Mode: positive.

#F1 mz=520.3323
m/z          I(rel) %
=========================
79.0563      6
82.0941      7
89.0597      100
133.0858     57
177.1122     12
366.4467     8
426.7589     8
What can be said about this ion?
undecaethylene glycol, OCCOCCOCCOCCOCCOCCOCCOCCOCCOCCOCCO; C22H46O12, [M+NH4]+. No standard was run. Estimated probability 0.94. Retention 173 s.
Structure candidates for C22H46O12 [M+NH4]+, most likely first: undecaethylene glycol, OCCOCCOCCOCCOCCOCCOCCOCCOCCOCCOCCO: 94%; something else: 6%
Peaks: 177.1122 C8H17O4+; 133.0858 C6H13O3+; 89.0597 C4H9O2+

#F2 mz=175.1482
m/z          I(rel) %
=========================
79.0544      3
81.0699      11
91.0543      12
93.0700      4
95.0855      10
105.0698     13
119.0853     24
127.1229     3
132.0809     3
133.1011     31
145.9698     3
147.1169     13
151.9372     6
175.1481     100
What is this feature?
Composition C13H19+; not identified further. Estimated probability 1.00. Retention 282 s.
Peaks: 175.1481 C13H19+ (precursor); 147.1169 C11H15+; 133.1011 C10H13+; 119.0853 C9H11+; 105.0698 C8H9+; 95.0855 C7H11+; 93.0700 C7H9+; 91.0543 C7H7+; 81.0699 C6H9+; 79.0544 C6H7+

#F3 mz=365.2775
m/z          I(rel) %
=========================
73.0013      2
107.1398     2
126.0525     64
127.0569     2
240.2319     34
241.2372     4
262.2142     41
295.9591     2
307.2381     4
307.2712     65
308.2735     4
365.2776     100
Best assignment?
[M+Na]+ of C19H38N2O3: Lauramidopropyl betaine, CCCCCCCCCCCC(=O)NCCC[N+](C)(C)CC(=O)[O-], or an isomer much like it. Estimated probability 0.94. Retention 295 s.
Structure candidates for C19H38N2O3 [M+Na]+, most likely first: Lauramidopropyl betaine, CCCCCCCCCCCC(=O)NCCC[N+](C)(C)CC(=O)[O-]: 94%; something else: 6%
Peaks: 365.2776 C19H38N2NaO3+ (precursor); 307.2712 C17H36N2NaO+; 262.2142 C15H29NNaO+; 240.2319 C15H30NO+; 126.0525 C4H9NNaO2+

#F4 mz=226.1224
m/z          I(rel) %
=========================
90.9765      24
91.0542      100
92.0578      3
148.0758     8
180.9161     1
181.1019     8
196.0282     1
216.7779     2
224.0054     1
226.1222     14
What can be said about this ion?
Composition C15H16NO+; not identified further. Estimated probability 1.00. Retention 302 s.
Peaks: 226.1222 C15H16NO+ (precursor); 181.1019 C14H13+; 148.0758 C9H10NO+; 91.0542 C7H7+

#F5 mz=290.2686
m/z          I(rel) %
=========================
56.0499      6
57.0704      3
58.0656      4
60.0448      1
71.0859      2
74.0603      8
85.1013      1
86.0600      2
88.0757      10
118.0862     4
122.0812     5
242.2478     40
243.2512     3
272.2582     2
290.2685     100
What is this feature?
Likely formula C16H35NO3 ([M+H]+, ion C16H36NO3+). Estimated probability 0.90. Retention 307 s.
Structure candidates for C16H35NO3 [M+H]+, most likely first: N,N-bis(2-hydroxyethyl)dodecan-1-amine oxide, CCCCCCCCCCCC[N+]([O-])(CCO)CCO: 49%; something else: 51%
Peaks: 290.2685 C16H36NO3+ (precursor); 272.2582 C16H34NO2+; 242.2478 C15H32NO+; 122.0812 C4H12NO3+; 118.0862 C5H12NO2+; 88.0757 C4H10NO+; 86.0600 C4H8NO+; 74.0603 C3H8NO+; 71.0859 C5H11+; 58.0656 C3H8N+; 57.0704 C4H9+; 56.0499 C3H6N+

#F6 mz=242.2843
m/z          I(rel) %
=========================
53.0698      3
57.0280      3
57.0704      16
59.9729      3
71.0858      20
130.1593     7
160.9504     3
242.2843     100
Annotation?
Composition C16H36N+; not identified further. Estimated probability 1.00. Retention 326 s.
Peaks: 242.2843 C16H36N+ (precursor); 130.1593 C8H20N+; 71.0858 C5H11+; 57.0704 C4H9+

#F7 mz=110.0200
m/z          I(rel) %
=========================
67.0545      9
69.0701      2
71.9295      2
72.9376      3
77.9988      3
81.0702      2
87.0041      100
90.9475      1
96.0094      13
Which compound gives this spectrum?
Unassigned. Retention 327 s.

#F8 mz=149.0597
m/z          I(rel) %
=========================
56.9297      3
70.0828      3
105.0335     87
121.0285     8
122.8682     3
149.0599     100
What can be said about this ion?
Likely formula C9H8O2 ([M+H]+, ion C9H9O2+). Estimated probability 0.93. Retention 348 s.
Structure candidates for C9H8O2 [M+H]+, most likely first: Vinyl benzoate, C=COC(=O)c1ccccc1: 38%; 2,3-dihydrocyclohepta[b][1,4]dioxine, C1=CC=CC2=C(C=1)OCCO2: 5%; something else: 57%
Peaks: 149.0599 C9H9O2+ (precursor); 121.0285 C7H5O2+; 105.0335 C7H5O+

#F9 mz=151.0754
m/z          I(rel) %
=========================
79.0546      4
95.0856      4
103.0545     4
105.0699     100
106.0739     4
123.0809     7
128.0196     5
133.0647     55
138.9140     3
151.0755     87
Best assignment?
Likely formula C9H10O2 ([M+H]+, ion C9H11O2+). Estimated probability 0.97. Retention 366 s.
Structure candidates for C9H10O2 [M+H]+, most likely first: Hydrocinnamic acid, O=C(O)CCc1ccccc1: 30%; CC(=O)c1cc(C)ccc1O: 5%; something else: 65%
Peaks: 151.0755 C9H11O2+ (precursor); 133.0647 C9H9O+; 123.0809 C8H11O+; 105.0699 C8H9+; 95.0856 C7H11+

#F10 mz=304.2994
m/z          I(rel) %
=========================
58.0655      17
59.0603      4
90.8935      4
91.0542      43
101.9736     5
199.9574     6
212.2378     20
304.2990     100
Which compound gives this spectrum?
[M]+ of C21H38N: Benzododecinium, CCCCCCCCCCCC[N+](C)(C)Cc1ccccc1, or an isomer much like it. Estimated probability 0.95. Retention 378 s.
Structure candidates for C21H38N [M]+, most likely first: Benzododecinium, CCCCCCCCCCCC[N+](C)(C)Cc1ccccc1: 95%; something else: 5%
Peaks: 304.2990 C21H38N+ (precursor); 212.2378 C14H30N+; 91.0542 C7H7+; 58.0655 C3H8N+

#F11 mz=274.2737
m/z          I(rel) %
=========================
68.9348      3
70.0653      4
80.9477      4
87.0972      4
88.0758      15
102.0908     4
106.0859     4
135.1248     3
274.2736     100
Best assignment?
Composition C16H36NO2+; not identified further. Estimated probability 1.00. Retention 389 s.
Structure candidates, most likely first: Palmitic acid, CCCCCCCCCCCCCCCC(=O)O as [M+NH4]+: 30%; Lauryldiethanolamine, CCCCCCCCCCCCN(CCO)CCO as [M+H]+: 26%; something else: 44%
Peaks: 274.2736 C16H36NO2+ (precursor); 106.0859 C4H12NO2+; 102.0908 C5H12NO+; 88.0758 C4H10NO+; 70.0653 C4H8N+

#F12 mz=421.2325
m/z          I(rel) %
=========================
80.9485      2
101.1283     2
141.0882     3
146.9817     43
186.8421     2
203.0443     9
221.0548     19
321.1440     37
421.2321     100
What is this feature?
Likely formula C18H39O7P ([M+Na]+, ion C18H39NaO7P+). Estimated probability 1.00. Retention 391 s.
Structure candidates for C18H39O7P [M+Na]+, most likely first: Tri(butoxyethyl)phosphate, CCCCOCCOP(=O)(OCCOCCCC)OCCOCCCC: 17%; something else: 83%
Peaks: 421.2321 C18H39NaO7P+ (precursor); 321.1440 C12H27NaO6P+; 221.0548 C6H15NaO5P+; 203.0443 C6H13NaO4P+; 146.9817 C2H5NaO4P+; 141.0882 C6H14NaO2+

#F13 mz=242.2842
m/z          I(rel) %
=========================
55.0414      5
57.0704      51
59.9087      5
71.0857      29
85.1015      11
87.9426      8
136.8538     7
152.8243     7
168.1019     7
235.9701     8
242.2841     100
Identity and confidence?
Composition C16H36N+; not identified further. Estimated probability 1.00. Retention 396 s.
Peaks: 242.2841 C16H36N+ (precursor); 85.1015 C6H13+; 71.0857 C5H11+; 57.0704 C4H9+

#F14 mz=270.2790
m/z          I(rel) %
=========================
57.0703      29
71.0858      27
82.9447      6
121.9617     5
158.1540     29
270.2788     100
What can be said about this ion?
Likely formula C17H35NO ([M+H]+, ion C17H36NO+). Estimated probability 0.97. Retention 469 s.
Structure candidates for C17H35NO [M+H]+, most likely first: N,N-bis(2-ethylhexyl)formamide, CCCCC(CC)CN(C=O)CC(CC)CCCC: 28%; N,N-dioctylformamide, CCCCCCCCN(C=O)CCCCCCCC: 6%; N-octylnonanamide, CCCCCCCCNC(=O)CCCCCCCC: 4%; something else: 62%
Peaks: 270.2788 C17H36NO+ (precursor); 158.1540 C9H20NO+; 71.0858 C5H11+; 57.0703 C4H9+

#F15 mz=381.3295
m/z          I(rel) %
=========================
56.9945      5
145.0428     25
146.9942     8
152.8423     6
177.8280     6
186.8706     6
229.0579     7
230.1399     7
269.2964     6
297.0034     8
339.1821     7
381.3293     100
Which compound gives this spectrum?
No annotation. Retention 489 s.

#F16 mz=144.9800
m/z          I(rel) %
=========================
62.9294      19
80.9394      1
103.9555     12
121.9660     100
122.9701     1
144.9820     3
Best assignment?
Not annotated. Retention 490 s.

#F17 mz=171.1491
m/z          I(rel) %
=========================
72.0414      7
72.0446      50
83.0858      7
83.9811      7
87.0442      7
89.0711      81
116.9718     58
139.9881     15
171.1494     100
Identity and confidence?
Likely formula C9H18N2O ([M+H]+, ion C9H19N2O+). Estimated probability 0.93. Retention 597 s.
Structure candidates for C9H18N2O [M+H]+, most likely first: 3-Cyclohexyl-1,1-dimethylurea, CN(C)C(=O)NC1CCCCC1: 11%; something else: 89%
Peaks: 171.1494 C9H19N2O+ (precursor); 89.0711 C3H9N2O+; 83.0858 C6H11+; 72.0446 C3H6NO+

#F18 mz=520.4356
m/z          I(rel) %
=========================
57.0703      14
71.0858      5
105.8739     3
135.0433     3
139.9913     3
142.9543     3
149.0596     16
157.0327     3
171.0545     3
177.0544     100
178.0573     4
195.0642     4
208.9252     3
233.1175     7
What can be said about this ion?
Likely formula C32H54O4 ([M+NH4]+, ion C32H58NO4+). Estimated probability 0.98. Retention 603 s.
Peaks: 233.1175 C14H17O3+; 177.0544 C10H9O3+; 149.0596 C9H9O2+; 71.0858 C5H11+; 57.0703 C4H9+

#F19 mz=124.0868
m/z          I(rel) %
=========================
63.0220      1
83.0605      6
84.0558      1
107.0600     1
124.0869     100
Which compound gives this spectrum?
Composition C6H10N3+; not identified further. Estimated probability 1.00. Retention 636 s.
Peaks: 124.0869 C6H10N3+ (precursor); 107.0600 C6H7N2+; 84.0558 C3H6N3+; 83.0605 C4H7N2+; 63.0220 C5H3+

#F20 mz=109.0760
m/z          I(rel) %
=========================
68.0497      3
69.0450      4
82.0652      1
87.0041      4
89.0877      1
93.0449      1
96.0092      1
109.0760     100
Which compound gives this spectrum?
Composition C6H9N2+; not identified further. Estimated probability 0.98. Retention 705 s.
Peaks: 109.0760 C6H9N2+ (precursor); 93.0449 C5H5N2+; 82.0652 C5H8N+; 69.0450 C3H5N2+; 68.0497 C4H6N+

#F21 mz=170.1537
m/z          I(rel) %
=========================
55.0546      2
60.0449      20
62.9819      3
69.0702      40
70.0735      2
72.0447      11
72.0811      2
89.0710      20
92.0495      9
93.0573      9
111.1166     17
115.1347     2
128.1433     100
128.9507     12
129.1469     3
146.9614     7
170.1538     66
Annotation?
Composition C10H20NO+; not identified further. Estimated probability 1.00. Retention 705 s.
Peaks: 170.1538 C10H20NO+ (precursor); 128.1433 C8H18N+; 111.1166 C8H15+; 72.0447 C3H6NO+; 69.0702 C5H9+; 60.0449 C2H6NO+

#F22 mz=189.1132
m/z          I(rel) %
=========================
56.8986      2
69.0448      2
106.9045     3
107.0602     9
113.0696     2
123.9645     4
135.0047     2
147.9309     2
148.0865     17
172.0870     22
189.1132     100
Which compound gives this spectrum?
Composition C10H13N4+; not identified further. Possibly formed in the source. Estimated probability 1.00. Retention 707 s.
Peaks: 189.1132 C10H13N4+ (precursor); 172.0870 C10H10N3+; 148.0865 C8H10N3+; 107.0602 C6H7N2+; 69.0448 C3H5N2+

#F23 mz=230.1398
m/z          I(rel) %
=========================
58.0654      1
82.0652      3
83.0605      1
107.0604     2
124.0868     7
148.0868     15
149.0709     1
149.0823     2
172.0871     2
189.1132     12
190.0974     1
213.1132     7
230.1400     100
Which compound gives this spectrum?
Composition C12H16N5+; not identified further. Estimated probability 1.00. Retention 708 s.
Peaks: 230.1400 C12H16N5+ (precursor); 213.1132 C12H13N4+; 189.1132 C10H13N4+; 172.0871 C10H10N3+; 149.0823 C7H9N4+; 148.0868 C8H10N3+; 124.0868 C6H10N3+; 107.0604 C6H7N2+; 83.0605 C4H7N2+; 82.0652 C5H8N+; 58.0654 C3H8N+

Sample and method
Acquired on: Q Exactive
Sample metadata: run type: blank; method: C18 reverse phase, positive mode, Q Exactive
Study: CMI - SEED - Cecum Metabolomics
Keywords: rat, cecum, SEED, CMI
